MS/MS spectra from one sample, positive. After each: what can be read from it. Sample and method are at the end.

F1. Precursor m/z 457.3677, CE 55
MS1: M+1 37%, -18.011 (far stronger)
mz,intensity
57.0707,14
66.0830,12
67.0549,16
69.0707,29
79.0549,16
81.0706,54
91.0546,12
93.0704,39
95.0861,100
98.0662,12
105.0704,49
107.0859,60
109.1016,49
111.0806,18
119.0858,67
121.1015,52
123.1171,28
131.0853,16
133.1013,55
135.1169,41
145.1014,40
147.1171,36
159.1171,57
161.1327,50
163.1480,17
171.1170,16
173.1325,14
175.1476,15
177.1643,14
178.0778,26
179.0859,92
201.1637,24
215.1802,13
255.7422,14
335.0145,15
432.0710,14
Ion formula C30H49O3+; adduct and structure open. Likely class: Prenol lipids. Observed at 752 s.
Peak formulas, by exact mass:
- 215.1802 C16H23+
- 201.1637 C15H21+
- 179.0859 C14H11+
- 178.0778 C14H10+•
- 177.1643 C13H21+
- 173.1325 C13H17+
- 171.1170 C13H15+
- 163.1480 C12H19+
- 161.1327 C12H17+
- 159.1171 C12H15+
- 147.1171 C11H15+
- 145.1014 C11H13+
- 135.1169 C10H15+
- 133.1013 C10H13+
- 131.0853 C10H11+
- 123.1171 C9H15+
- 121.1015 C9H13+
- 119.0858 C9H11+
- 111.0806 C7H11O+
- 109.1016 C8H13+
- 107.0859 C8H11+
- 105.0704 C8H9+
- 95.0861 C7H11+
- 93.0704 C7H9+
- 91.0546 C7H7+
- 81.0706 C6H9+
- 79.0549 C6H7+
- 69.0707 C5H9+
- 67.0549 C5H7+
- 57.0707 C4H9+

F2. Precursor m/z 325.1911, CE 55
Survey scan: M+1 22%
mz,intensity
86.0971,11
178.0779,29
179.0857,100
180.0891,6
Ion formula C20H25N2O2+; adduct and structure open. Likely class: Fluorenes. Observed at 755 s.
Peak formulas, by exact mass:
- 179.0857 C14H11+
- 178.0779 C14H10+•
- 86.0971 C5H12N+

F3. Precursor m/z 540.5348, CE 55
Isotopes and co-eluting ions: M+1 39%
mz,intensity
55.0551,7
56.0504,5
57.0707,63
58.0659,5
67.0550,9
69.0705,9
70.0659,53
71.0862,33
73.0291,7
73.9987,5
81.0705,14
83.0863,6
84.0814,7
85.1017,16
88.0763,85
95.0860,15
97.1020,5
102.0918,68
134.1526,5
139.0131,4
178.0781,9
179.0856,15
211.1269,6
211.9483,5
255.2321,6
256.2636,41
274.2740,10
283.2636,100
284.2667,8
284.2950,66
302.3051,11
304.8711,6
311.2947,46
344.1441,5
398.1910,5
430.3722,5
Ion formula C34H70NO3+; adduct and structure open. Likely class: Fatty Acyls. Observed at 748 s.
Peak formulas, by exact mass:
- 311.2947 C20H39O2+
- 284.2950 C18H38NO+
- 283.2636 C18H35O2+
- 256.2636 C16H34NO+
- 255.2321 C16H31O2+
- 102.0918 C5H12NO+
- 97.1020 C7H13+
- 95.0860 C7H11+
- 88.0763 C4H10NO+
- 85.1017 C6H13+
- 84.0814 C5H10N+
- 83.0863 C6H11+
- 81.0705 C6H9+
- 73.0291 C3H5O2+
- 71.0862 C5H11+
- 70.0659 C4H8N+
- 69.0705 C5H9+
- 67.0550 C5H7+
- 58.0659 C3H8N+
- 57.0707 C4H9+
- 56.0504 C3H6N+
- 55.0551 C4H7+

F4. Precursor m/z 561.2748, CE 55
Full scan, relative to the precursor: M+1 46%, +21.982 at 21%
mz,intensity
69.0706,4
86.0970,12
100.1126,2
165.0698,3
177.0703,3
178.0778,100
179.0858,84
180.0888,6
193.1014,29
Ion C29H34FN8O3+; neutral C29H33FN8O3, RDBE 17; structure open. Observed at 753 s.
Peak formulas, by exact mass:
- 193.1014 C15H13+
- 179.0858 C14H11+
- 178.0778 C9H9FN3+
- 86.0970 C5H12N+

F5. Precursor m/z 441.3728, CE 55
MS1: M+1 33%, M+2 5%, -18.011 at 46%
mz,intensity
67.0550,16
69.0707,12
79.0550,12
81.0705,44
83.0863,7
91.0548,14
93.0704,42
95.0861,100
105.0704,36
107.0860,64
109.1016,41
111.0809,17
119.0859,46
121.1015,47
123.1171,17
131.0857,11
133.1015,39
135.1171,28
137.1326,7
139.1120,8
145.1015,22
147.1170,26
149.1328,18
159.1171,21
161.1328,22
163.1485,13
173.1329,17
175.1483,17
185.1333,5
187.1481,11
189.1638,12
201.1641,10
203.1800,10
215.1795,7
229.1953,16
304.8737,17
Ion formula C30H49O2+; adduct and structure open. Likely class: Prenol lipids. Observed at 742 s.
Peak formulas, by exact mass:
- 229.1953 C17H25+
- 215.1795 C16H23+
- 203.1800 C15H23+
- 201.1641 C15H21+
- 189.1638 C14H21+
- 187.1481 C14H19+
- 185.1333 C14H17+
- 175.1483 C13H19+
- 173.1329 C13H17+
- 163.1485 C12H19+
- 161.1328 C12H17+
- 159.1171 C12H15+
- 149.1328 C11H17+
- 147.1170 C11H15+
- 145.1015 C11H13+
- 139.1120 C9H15O+
- 137.1326 C10H17+
- 135.1171 C10H15+
- 133.1015 C10H13+
- 131.0857 C10H11+
- 123.1171 C9H15+
- 121.1015 C9H13+
- 119.0859 C9H11+
- 111.0809 C7H11O+
- 109.1016 C8H13+
- 107.0860 C8H11+
- 105.0704 C8H9+
- 95.0861 C7H11+
- 93.0704 C7H9+
- 91.0548 C7H7+
- 83.0863 C6H11+
- 81.0705 C6H9+
- 79.0550 C6H7+
- 69.0707 C5H9+
- 67.0550 C5H7+
Structure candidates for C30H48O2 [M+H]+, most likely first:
- allobetulone, CC1(C)CCC23CCC4(C)C(CCC5C6(C)CCC(=O)C(C)(C)C6CCC54C)C2C1OC3, p=8%
- Betulinaldehyde, C=C(C)C1CCC2(C=O)CCC3(C)C(CCC4C5(C)CCC(O)C(C)(C)C5CCC43C)C12, p=4%
- CC1(C)CCC23CCC4(C)C(CCC5C6(C)C(=O)CCC(C)(C)C6CCC54C)C2C1OC3, p=4%
- C=C(C=O)C1CCC2(C)CCC3(C)C(CCC4C5(C)CCC(O)C(C)(C)C5CCC43C)C12, p=3%
- none of these, p=81%

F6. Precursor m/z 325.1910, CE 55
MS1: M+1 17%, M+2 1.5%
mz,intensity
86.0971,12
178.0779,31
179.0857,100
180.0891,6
Ion formula C20H25N2O2+; adduct and structure open. Likely class: Fluorenes. Observed at 745 s.
Peak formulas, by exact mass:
- 179.0857 C14H11+
- 178.0779 C14H10+•
- 86.0971 C5H12N+

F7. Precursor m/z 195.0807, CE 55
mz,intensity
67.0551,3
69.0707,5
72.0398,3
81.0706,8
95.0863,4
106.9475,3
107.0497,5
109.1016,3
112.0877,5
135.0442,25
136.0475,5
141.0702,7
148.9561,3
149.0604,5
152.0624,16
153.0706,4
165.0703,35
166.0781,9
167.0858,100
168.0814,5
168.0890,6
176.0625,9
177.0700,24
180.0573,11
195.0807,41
Ion formula C14H11O+; adduct and structure open. Observed at 740 s.
Peak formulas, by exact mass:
- 195.0807 C14H11O+ precursor
- 180.0573 C13H8O+•
- 177.0700 C14H9+ (loss of H2O)
- 167.0858 C13H11+ (loss of CO)
- 165.0703 C13H9+ (loss of CH2O)
- 153.0706 C12H9+ (loss of C2H2O)
- 152.0624 C12H8+•
- 141.0702 C11H9+ (loss of C3H2O)
- 107.0497 C7H7O+ (loss of C7H4)

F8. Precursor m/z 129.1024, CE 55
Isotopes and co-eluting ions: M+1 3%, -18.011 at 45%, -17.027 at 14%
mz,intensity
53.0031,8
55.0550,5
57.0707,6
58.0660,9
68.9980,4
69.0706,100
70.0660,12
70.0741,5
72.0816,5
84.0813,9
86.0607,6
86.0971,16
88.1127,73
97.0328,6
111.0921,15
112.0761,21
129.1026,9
Ion formula C6H13N2O+; adduct and structure open. Observed at 750 s.
Peak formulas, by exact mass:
- 129.1026 C6H13N2O+ precursor
- 112.0761 C6H10NO+ (loss of NH3)
- 111.0921 C6H11N2+ (loss of H2O)
- 86.0971 C5H12N+ (loss of HNCO)
- 86.0607 C4H8NO+ (loss of C2H5N)
- 84.0813 C5H10N+ (loss of CH3NO)
- 72.0816 C4H10N+ (loss of C2H3NO)
- 70.0660 C4H8N+ (loss of C2H5NO)
- 69.0706 C5H9+ (loss of CH4N2O)
- 58.0660 C3H8N+ (loss of C3H5NO)
- 57.0707 C4H9+ (loss of C2H4N2O)
- 55.0550 C4H7+ (loss of C2H6N2O)
- 53.0031 C3HO+ (loss of C3H12N2)
Structure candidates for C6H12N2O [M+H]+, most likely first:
- 5-isocyanatopentan-1-amine, NCCCCCN=C=O, p=34%
- piperidine-1-carboxamide, NC(=O)N1CCCCC1, p=5%
- 1,3-diazocan-2-one, O=C1NCCCCCN1, p=4%
- none of these, p=57%

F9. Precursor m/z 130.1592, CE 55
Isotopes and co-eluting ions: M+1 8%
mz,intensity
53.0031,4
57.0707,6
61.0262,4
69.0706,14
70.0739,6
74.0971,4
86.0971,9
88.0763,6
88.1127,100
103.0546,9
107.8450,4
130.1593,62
Ion formula C8H20N+; adduct and structure open. Likely class: Organonitrogen compounds. Observed at 747 s.
Peak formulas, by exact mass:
- 130.1593 C8H20N+ precursor
- 88.1127 C5H14N+ (loss of C3H6)
- 86.0971 C5H12N+ (loss of C3H8)
- 74.0971 C4H12N+ (loss of C4H8)
- 69.0706 C5H9+ (loss of C3H11N)
- 57.0707 C4H9+ (loss of C4H11N)

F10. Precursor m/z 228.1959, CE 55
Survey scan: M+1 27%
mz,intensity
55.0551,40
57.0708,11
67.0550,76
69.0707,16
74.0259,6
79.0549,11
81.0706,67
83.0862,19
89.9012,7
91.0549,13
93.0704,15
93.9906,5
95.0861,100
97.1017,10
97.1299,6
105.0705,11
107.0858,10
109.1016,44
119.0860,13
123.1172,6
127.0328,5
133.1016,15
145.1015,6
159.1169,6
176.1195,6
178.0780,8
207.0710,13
Ion formula C13H26NO2+; adduct and structure open. Observed at 740 s.
Peak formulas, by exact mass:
- 133.1016 C10H13+ (loss of C3H13NO2)
- 123.1172 C9H15+
- 119.0860 C9H11+
- 109.1016 C8H13+
- 107.0858 C8H11+
- 105.0705 C8H9+
- 97.1017 C7H13+
- 95.0861 C7H11+
- 93.0704 C7H9+
- 91.0549 C7H7+
- 83.0862 C6H11+
- 81.0706 C6H9+
- 79.0549 C6H7+
- 69.0707 C5H9+
- 67.0550 C5H7+
- 57.0708 C4H9+
- 55.0551 C4H7+

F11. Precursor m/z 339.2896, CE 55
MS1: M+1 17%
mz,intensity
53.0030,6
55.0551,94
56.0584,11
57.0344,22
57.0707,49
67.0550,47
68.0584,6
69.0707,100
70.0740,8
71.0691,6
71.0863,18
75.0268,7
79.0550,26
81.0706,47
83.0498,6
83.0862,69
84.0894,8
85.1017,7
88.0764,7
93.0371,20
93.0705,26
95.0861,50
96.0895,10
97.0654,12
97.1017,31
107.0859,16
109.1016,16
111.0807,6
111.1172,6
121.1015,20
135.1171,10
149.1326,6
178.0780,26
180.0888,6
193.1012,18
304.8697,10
Likely formula C21H40O4 ([M+H-H2O]+, ion C21H39O3+). Likely class: Glycerolipids. Observed at 749 s.
Peak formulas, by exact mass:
- 149.1326 C11H17+
- 135.1171 C10H15+
- 121.1015 C9H13+
- 111.1172 C8H15+
- 111.0807 C7H11O+
- 109.1016 C8H13+
- 107.0859 C8H11+
- 97.1017 C7H13+
- 97.0654 C6H9O+
- 95.0861 C7H11+
- 93.0705 C7H9+
- 85.1017 C6H13+
- 83.0862 C6H11+
- 83.0498 C5H7O+
- 81.0706 C6H9+
- 79.0550 C6H7+
- 71.0863 C5H11+
- 69.0707 C5H9+
- 67.0550 C5H7+
- 57.0707 C4H9+
- 57.0344 C3H5O+
- 55.0551 C4H7+
- 53.0030 C3HO+

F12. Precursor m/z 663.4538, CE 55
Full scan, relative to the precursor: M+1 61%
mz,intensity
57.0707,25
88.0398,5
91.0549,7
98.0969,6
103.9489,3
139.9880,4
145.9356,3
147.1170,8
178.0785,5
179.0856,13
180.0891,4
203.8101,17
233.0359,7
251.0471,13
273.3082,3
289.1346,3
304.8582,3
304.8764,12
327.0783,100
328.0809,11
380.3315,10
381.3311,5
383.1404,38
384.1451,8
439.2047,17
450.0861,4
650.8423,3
Likely formula C42H63O4P ([M+H]+, ion C42H64O4P+). Likely class: Organic phosphoric acids and derivatives. Observed at 750 s.
Peak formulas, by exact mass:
- 439.2047 C26H32O4P+
- 327.0783 C18H16O4P+
- 251.0471 C12H12O4P+
- 179.0856 C14H11+
- 147.1170 C11H15+
- 91.0549 C7H7+
- 57.0707 C4H9+
Structure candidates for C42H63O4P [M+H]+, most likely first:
- Tris(2,4-di-tert-butylphenyl)phosphate, CC(C)(C)c1ccc(OP(=O)(Oc2ccc(C(C)(C)C)cc2C(C)(C)C)Oc2ccc(C(C)(C)C)cc2C(C)(C)C)c(C(C)(C)C)c1, p=46%
- tris[2-(2,4,4-trimethylpentan-2-yl)phenyl] phosphate, CC(C)(C)CC(C)(C)c1ccccc1OP(=O)(Oc1ccccc1C(C)(C)CC(C)(C)C)Oc1ccccc1C(C)(C)CC(C)(C)C, p=5%
- none of these, p=49%

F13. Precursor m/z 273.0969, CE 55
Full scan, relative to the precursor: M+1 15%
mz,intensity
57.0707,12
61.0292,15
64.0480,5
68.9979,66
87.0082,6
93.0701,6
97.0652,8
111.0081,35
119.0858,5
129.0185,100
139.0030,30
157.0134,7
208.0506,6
Ion formula C12H17O7+; adduct and structure open. Likely class: Carboxylic acids and derivatives. Observed at 745 s.
Peak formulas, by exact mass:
- 157.0134 C6H5O5+
- 129.0185 C5H5O4+
- 119.0858 C9H11+
- 111.0081 C5H3O3+
- 97.0652 C6H9O+
- 93.0701 C7H9+
- 87.0082 C3H3O3+
- 68.9979 C3HO2+
- 61.0292 C2H5O2+
- 57.0707 C4H9+

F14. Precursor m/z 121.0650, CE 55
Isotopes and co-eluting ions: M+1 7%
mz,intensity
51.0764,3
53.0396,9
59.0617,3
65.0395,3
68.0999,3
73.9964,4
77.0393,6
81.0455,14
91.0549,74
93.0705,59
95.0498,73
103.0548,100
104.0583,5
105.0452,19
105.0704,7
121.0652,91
Ion formula C8H9O+; adduct and structure open. Observed at 746 s.
Peak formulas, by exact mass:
- 121.0652 C8H9O+ precursor
- 103.0548 C8H7+ (loss of H2O)
- 95.0498 C6H7O+ (loss of C2H2)
- 93.0705 C7H9+ (loss of CO)
- 91.0549 C7H7+ (loss of CH2O)
- 77.0393 C6H5+ (loss of C2H4O)
- 53.0396 C4H5+ (loss of C4H4O)

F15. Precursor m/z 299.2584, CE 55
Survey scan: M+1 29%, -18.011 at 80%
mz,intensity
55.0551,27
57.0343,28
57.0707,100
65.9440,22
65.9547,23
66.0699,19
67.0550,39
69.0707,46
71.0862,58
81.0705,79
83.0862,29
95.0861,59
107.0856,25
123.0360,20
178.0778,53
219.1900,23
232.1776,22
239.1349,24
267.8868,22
Ion formula C18H35O3+; adduct and structure open. Observed at 743 s.
Peak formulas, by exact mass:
- 107.0856 C8H11+
- 95.0861 C7H11+
- 83.0862 C6H11+
- 81.0705 C6H9+
- 71.0862 C5H11+
- 69.0707 C5H9+
- 67.0550 C5H7+
- 57.0707 C4H9+
- 57.0343 C3H5O+
- 55.0551 C4H7+

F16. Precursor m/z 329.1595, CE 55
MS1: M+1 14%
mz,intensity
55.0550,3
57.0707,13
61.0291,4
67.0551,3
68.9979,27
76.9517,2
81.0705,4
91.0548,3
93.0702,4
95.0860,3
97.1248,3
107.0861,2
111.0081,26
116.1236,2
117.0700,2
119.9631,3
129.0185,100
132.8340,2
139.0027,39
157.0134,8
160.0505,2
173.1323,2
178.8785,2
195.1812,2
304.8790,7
Ion formula C16H25O7+; adduct and structure open. Likely class: Carboxylic acids and derivatives. Observed at 754 s.
Peak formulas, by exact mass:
- 157.0134 C6H5O5+
- 129.0185 C5H5O4+
- 111.0081 C5H3O3+
- 81.0705 C6H9+
- 68.9979 C3HO2+
- 57.0707 C4H9+
Structure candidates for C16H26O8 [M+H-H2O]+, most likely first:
- CCCCCCCCOC(=O)CC(O)(CC(=O)OC(C)=O)C(=O)O, p=10%
- CCCCOC(=O)CC(O)(CC(=O)OCCCC)C(=O)OC(C)=O, p=9%
- CCCCOC(=O)CC(O)(CC(=O)OC(C)=O)C(=O)OCCCC, p=9%
- 3-acetyloxycarbonyl-3-hydroxy-5-octoxy-5-oxopentanoic acid, CCCCCCCCOC(=O)CC(O)(CC(=O)O)C(=O)OC(C)=O, p=5%
- CCCCC(CC)COC(=O)CC(O)(CC(=O)OC(C)=O)C(=O)O, p=5%
- none of these, p=62%

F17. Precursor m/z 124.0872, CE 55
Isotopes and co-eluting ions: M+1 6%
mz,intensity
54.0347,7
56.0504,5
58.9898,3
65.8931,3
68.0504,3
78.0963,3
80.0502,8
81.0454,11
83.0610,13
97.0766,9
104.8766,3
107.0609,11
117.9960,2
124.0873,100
Ion formula C6H10N3+; adduct and structure open. Observed at 748 s.
Peak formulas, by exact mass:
- 124.0873 C6H10N3+ precursor
- 107.0609 C6H7N2+ (loss of NH3)
- 97.0766 C5H9N2+ (loss of HCN)
- 83.0610 C4H7N2+ (loss of C2H3N)
- 81.0454 C4H5N2+ (loss of C2H5N)
- 80.0502 C5H6N+ (loss of CH4N2)
- 68.0504 C4H6N+ (loss of C2H4N2)
- 56.0504 C3H6N+ (loss of C3H4N2)
- 54.0347 C3H4N+ (loss of C3H6N2)

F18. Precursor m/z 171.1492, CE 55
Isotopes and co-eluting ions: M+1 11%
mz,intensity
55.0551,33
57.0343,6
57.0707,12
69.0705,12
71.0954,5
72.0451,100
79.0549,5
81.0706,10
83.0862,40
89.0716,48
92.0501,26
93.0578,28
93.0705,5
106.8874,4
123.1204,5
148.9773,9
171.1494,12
Likely formula C9H18N2O ([M+H]+, ion C9H19N2O+). Observed at 749 s.
Peak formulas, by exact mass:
- 171.1494 C9H19N2O+ precursor
- 93.0705 C7H9+ (loss of C2H10N2O)
- 93.0578 C6H7N+•
- 92.0501 C6H6N+ (loss of C3H13NO)
- 89.0716 C3H9N2O+ (loss of C6H10)
- 83.0862 C6H11+ (loss of C3H8N2O)
- 81.0706 C6H9+ (loss of C3H10N2O)
- 79.0549 C6H7+ (loss of C3H12N2O)
- 72.0451 C3H6NO+ (loss of C6H13N)
- 69.0705 C5H9+
- 57.0707 C4H9+
- 57.0343 C3H5O+
- 55.0551 C4H7+
Structure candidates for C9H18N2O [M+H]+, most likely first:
- 3-Cyclohexyl-1,1-dimethylurea, CN(C)C(=O)NC1CCCCC1, p=19%
- none of these, p=81%

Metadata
Species: Bacteroides thetaiotaomicron
Instrument: Thermo Q-Exactive HF
Treatment: 13C-labelled inulin tracer
Method: Fmoc-derivatization-LC-HRMS
Material: microbial cells
Strain: ATCC 29148
Time: 24 h
Run details: sample source: Bacteroides thetaiotaomicron cells
Title: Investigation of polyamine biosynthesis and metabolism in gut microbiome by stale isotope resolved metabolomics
